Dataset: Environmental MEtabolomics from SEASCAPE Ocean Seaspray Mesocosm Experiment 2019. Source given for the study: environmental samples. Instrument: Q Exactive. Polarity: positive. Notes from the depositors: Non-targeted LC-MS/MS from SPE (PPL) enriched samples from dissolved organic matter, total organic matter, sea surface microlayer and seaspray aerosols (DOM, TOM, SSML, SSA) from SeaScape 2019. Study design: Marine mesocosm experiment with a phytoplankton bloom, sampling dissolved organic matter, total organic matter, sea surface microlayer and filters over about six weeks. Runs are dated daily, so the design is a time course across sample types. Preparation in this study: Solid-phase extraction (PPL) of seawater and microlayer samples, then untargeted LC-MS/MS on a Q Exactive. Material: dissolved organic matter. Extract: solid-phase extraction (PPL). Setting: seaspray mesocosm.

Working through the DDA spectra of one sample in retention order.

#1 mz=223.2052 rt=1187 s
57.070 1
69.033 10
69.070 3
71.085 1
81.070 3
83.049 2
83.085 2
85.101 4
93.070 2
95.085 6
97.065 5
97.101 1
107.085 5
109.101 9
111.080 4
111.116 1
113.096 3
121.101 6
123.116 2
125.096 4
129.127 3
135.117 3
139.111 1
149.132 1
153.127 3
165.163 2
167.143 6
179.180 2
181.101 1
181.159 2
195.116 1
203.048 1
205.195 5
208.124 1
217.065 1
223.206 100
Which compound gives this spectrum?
Ion C15H27O+, likely [M+H]+ of C15H26O; structure open.
Peak formulas, by exact mass: 57.070 = C4H9+; 69.033 = C4H5O+; 69.070 = C5H9+; 71.085 = C5H11+; 81.070 = C6H9+; 83.049 = C5H7O+; 83.085 = C6H11+; 85.101 = C6H13+; 93.070 = C7H9+; 95.085 = C7H11+; 97.065 = C6H9O+; 97.101 = C7H13+; 107.085 = C8H11+; 109.101 = C8H13+; 111.080 = C7H11O+; 111.116 = C8H15+; 113.096 = C7H13O+; 121.101 = C9H13+; 123.116 = C9H15+; 125.096 = C8H13O+ (C7H14 lost); 129.127 = C8H17O+ (C7H10 lost); 135.117 = C10H15+ (C5H12O lost); 139.111 = C9H15O+ (C6H12 lost); 149.132 = C11H17+ (C4H10O lost); 153.127 = C10H17O+ (C5H10 lost); 165.163 = C12H21+ (C3H6O lost); 167.143 = C11H19O+ (C4H8 lost); 179.180 = C13H23+ (C2H4O lost); 181.159 = C12H21O+ (C3H6 lost); 205.195 = C15H25+ (H2O lost); 223.206 = precursor

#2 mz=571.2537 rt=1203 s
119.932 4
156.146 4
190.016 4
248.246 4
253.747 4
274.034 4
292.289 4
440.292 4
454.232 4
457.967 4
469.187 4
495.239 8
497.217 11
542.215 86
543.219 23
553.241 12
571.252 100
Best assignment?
Ion C32H35N4O6+, likely [M+H]+ of C32H34N4O6; structure open. Class: Tetrapyrroles and derivatives.
Peak formulas, by exact mass: 274.034 = C13H8NO6+; 495.239 = C30H31N4O3+ (C2H4O3 lost); 497.217 = C29H29N4O4+ (C3H6O2 lost); 542.215 = C30H30N4O6+•; 553.241 = C32H33N4O5+ (H2O lost); 571.252 = precursor

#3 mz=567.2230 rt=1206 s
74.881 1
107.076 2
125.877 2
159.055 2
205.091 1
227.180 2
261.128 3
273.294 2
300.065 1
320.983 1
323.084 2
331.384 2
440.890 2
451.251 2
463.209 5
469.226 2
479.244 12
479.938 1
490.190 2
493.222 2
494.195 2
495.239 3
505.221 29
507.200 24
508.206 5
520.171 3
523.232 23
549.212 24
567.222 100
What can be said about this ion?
Ion C32H31N4O6+, likely [M+H]+ of C32H30N4O6; structure open. Class: Tetrapyrroles and derivatives.
Peak formulas, by exact mass: 159.055 = C9H7N2O+; 300.065 = C19H10NO3+; 479.244 = C30H31N4O2+ (C2O4 lost); 493.222 = C30H29N4O3+ (C2H2O3 lost); 494.195 = C31H28NO5+ (CH3N3O lost); 495.239 = C30H31N4O3+ (C2O3 lost); 505.221 = C31H29N4O3+ (CH2O3 lost); 507.200 = C30H27N4O4+ (C2H4O2 lost); 520.171 = C30H24N4O5+•; 523.232 = C31H31N4O4+ (CO2 lost); 549.212 = C32H29N4O5+ (H2O lost); 567.222 = precursor

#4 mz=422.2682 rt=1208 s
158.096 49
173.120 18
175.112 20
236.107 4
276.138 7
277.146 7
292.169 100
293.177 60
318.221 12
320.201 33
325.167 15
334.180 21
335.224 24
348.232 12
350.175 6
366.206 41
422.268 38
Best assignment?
Ion C27H36NO3+, likely [M+H]+ of C27H35NO3; structure open.
Peak formulas, by exact mass: 158.096 = C11H12N+; 173.120 = C12H15N+•; 175.112 = C12H15O+; 236.107 = C16H14NO+; 276.138 = C19H18NO+; 292.169 = C20H22NO+; 293.177 = C20H23NO+•; 318.221 = C23H28N+; 320.201 = C22H26NO+; 325.167 = C20H23NO3+•; 334.180 = C22H24NO2+ (C5H12O lost); 335.224 = C23H29NO+•; 348.232 = C24H30NO+ (C3H6O2 lost); 366.206 = C23H28NO3+ (C4H8 lost); 422.268 = precursor

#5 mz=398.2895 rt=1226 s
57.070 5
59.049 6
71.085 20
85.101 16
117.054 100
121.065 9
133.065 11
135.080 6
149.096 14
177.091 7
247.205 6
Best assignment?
Ion C22H40NO5+, likely [M+NH4]+ of C22H36O5; structure open.
Peak formulas, by exact mass: 57.070 = C4H9+; 59.049 = C3H7O+; 71.085 = C5H11+; 85.101 = C6H13+; 117.054 = C5H9O3+; 121.065 = C8H9O+; 133.065 = C9H9O+; 135.080 = C9H11O+; 149.096 = C10H13O+; 177.091 = C11H13O2+; 247.205 = C17H27O+

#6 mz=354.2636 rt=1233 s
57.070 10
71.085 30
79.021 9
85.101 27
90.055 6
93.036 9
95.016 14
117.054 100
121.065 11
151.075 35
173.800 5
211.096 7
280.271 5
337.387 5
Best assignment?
Ion C20H36NO4+, likely [M+NH4]+ of C20H32O4; structure open.
Peak formulas, by exact mass: 57.070 = C4H9+; 71.085 = C5H11+; 85.101 = C6H13+; 117.054 = C5H9O3+; 121.065 = C8H9O+; 151.075 = C9H11O2+; 211.096 = C11H15O4+

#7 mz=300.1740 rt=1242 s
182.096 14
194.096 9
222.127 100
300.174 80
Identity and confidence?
Ion formula C22H22N+; adduct and structure open.
Peak formulas, by exact mass: 182.096 = C13H12N+; 194.096 = C14H12N+; 222.127 = C16H16N+ (C6H6 lost); 300.174 = precursor

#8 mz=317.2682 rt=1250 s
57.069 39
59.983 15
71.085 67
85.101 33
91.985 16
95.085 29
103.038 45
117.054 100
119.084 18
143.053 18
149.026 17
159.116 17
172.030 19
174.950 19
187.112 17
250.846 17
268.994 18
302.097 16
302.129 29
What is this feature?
Ion formula C18H37O4+; adduct and structure open.
Peak formulas, by exact mass: 57.069 = C4H9+; 71.085 = C5H11+; 85.101 = C6H13+; 95.085 = C7H11+; 103.038 = C4H7O3+; 117.054 = C5H9O3+; 119.084 = C9H11+; 159.116 = C12H15+

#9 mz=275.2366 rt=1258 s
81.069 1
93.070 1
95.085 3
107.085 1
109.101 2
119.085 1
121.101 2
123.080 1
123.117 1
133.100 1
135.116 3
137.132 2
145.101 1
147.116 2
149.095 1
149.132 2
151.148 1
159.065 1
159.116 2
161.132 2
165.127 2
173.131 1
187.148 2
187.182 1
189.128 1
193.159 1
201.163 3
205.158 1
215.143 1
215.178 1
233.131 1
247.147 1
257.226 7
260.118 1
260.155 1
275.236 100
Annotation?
Ion formula C19H31O+; adduct and structure open.
Peak formulas, by exact mass: 81.069 = C6H9+; 93.070 = C7H9+; 95.085 = C7H11+; 107.085 = C8H11+; 109.101 = C8H13+; 119.085 = C9H11+; 121.101 = C9H13+; 123.080 = C8H11O+; 123.117 = C9H15+; 133.100 = C10H13+; 135.116 = C10H15+; 137.132 = C10H17+; 145.101 = C11H13+; 147.116 = C11H15+; 149.095 = C10H13O+; 149.132 = C11H17+; 151.148 = C11H19+; 159.116 = C12H15+; 161.132 = C12H17+; 165.127 = C11H17O+; 187.148 = C14H19+ (C5H12O lost); 193.159 = C13H21O+ (C6H10 lost); 201.163 = C15H21+ (C4H10O lost); 205.158 = C14H21O+ (C5H10 lost); 215.178 = C16H23+ (C3H8O lost); 257.226 = C19H29+ (H2O lost); 275.236 = precursor

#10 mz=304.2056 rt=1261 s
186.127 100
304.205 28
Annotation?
Ion formula C22H26N+; adduct and structure open.
Peak formulas, by exact mass: 186.127 = C13H16N+; 304.205 = precursor

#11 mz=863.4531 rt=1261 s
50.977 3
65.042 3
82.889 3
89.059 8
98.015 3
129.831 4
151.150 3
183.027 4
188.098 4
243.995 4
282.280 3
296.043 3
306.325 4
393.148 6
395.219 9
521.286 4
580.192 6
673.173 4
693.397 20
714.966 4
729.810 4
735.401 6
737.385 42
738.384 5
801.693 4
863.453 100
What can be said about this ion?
Ion C47H68NaO13+, likely [M+Na]+ of C47H68O13; structure open. Another ion of the same compound would help confirm this.
Peak formulas, by exact mass: 183.027 = C8H7O5+; 393.148 = C27H21O3+; 395.219 = C23H32NaO4+; 521.286 = C30H42NaO6+; 863.453 = precursor

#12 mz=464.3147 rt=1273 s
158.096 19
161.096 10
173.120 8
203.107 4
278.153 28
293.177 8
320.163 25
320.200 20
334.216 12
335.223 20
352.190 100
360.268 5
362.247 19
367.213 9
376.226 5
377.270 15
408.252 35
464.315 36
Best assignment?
Ion formula C30H42NO3+; adduct and structure open.
Peak formulas, by exact mass: 158.096 = C11H12N+; 161.096 = C11H13O+; 203.107 = C13H15O2+; 278.153 = C19H20NO+; 320.163 = C21H22NO2+; 320.200 = C22H26NO+; 334.216 = C23H28NO+; 335.223 = C23H29NO+•; 352.190 = C22H26NO3+; 360.268 = C26H34N+; 362.247 = C25H32NO+; 376.226 = C25H30NO2+ (C5H12O lost); 377.270 = C26H35NO+•; 408.252 = C26H34NO3+ (C4H8 lost); 464.315 = precursor

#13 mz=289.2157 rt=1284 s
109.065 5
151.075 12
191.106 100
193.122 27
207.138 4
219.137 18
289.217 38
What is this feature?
Ion formula C19H29O2+; adduct and structure open.
Peak formulas, by exact mass: 109.065 = C7H9O+; 151.075 = C9H11O2+; 191.106 = C12H15O2+ (C7H14 lost); 193.122 = C12H17O2+ (C7H12 lost); 207.138 = C13H19O2+ (C6H10 lost); 219.137 = C14H19O2+ (C5H10 lost); 289.217 = precursor

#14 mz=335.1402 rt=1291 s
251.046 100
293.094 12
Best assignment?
Ion C18H24O4P+, likely [M+H]+ of C18H23O4P; structure open. Class: Organic phosphoric acids and derivatives.
Peak formulas, by exact mass: 251.046 = C12H12O4P+ (C6H12 lost); 293.094 = C15H18O4P+ (C3H6 lost)
Possible structures for C18H23O4P [M+H]+ (probability): bis(2-propan-2-ylphenyl) hydrogen phosphate, CC(C)c1ccccc1OP(=O)(O)Oc1ccccc1C(C)C 6%; bis(4-propan-2-ylphenyl) hydrogen phosphate, CC(C)c1ccc(OP(=O)(O)Oc2ccc(C(C)C)cc2)cc1 6%; bis(3-propan-2-ylphenyl) hydrogen phosphate, CC(C)c1cccc(OP(=O)(O)Oc2cccc(C(C)C)c2)c1 6%; none of these 82%

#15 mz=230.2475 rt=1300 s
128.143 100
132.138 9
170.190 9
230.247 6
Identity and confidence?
Ion formula C14H32NO+; adduct and structure open.
Peak formulas, by exact mass: 128.143 = C8H18N+; 132.138 = C7H18NO+ (C7H14 lost); 170.190 = C11H24N+ (C3H8O lost); 230.247 = precursor

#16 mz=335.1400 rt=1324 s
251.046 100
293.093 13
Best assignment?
Ion C18H24O4P+, likely [M+H]+ of C18H23O4P; structure open. Class: Organic phosphoric acids and derivatives.
Peak formulas, by exact mass: 251.046 = C12H12O4P+ (C6H12 lost); 293.093 = C15H18O4P+ (C3H6 lost)
Possible structures for C18H23O4P [M+H]+ (probability): bis(2-propan-2-ylphenyl) hydrogen phosphate, CC(C)c1ccccc1OP(=O)(O)Oc1ccccc1C(C)C 6%; bis(4-propan-2-ylphenyl) hydrogen phosphate, CC(C)c1ccc(OP(=O)(O)Oc2ccc(C(C)C)cc2)cc1 6%; bis(3-propan-2-ylphenyl) hydrogen phosphate, CC(C)c1cccc(OP(=O)(O)Oc2cccc(C(C)C)c2)c1 6%; none of these 82%

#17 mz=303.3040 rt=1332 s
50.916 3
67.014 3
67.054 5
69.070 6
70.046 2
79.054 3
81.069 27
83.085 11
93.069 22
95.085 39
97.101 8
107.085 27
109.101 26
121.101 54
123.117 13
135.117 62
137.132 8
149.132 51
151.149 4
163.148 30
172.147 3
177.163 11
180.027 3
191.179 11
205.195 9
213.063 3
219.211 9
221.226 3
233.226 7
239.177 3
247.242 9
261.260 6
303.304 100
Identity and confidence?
Ion formula C22H39+; adduct and structure open.
Peak formulas, by exact mass: 67.054 = C5H7+; 69.070 = C5H9+; 79.054 = C6H7+; 81.069 = C6H9+; 83.085 = C6H11+; 93.069 = C7H9+; 95.085 = C7H11+; 97.101 = C7H13+; 107.085 = C8H11+; 109.101 = C8H13+; 121.101 = C9H13+; 123.117 = C9H15+; 135.117 = C10H15+; 137.132 = C10H17+; 149.132 = C11H17+; 151.149 = C11H19+; 163.148 = C12H19+; 177.163 = C13H21+; 191.179 = C14H23+; 205.195 = C15H25+ (C7H14 lost); 219.211 = C16H27+ (C6H12 lost); 221.226 = C16H29+ (C6H10 lost); 233.226 = C17H29+ (C5H10 lost); 247.242 = C18H31+ (C4H8 lost); 303.304 = precursor

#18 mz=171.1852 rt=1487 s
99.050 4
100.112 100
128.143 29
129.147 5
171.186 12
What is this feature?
Ion C10H23N2+, likely [M+H]+ of C10H22N2; structure open.
Peak formulas, by exact mass: 100.112 = C6H14N+ (C4H9N lost); 128.143 = C8H18N+ (C2H5N lost); 171.186 = precursor
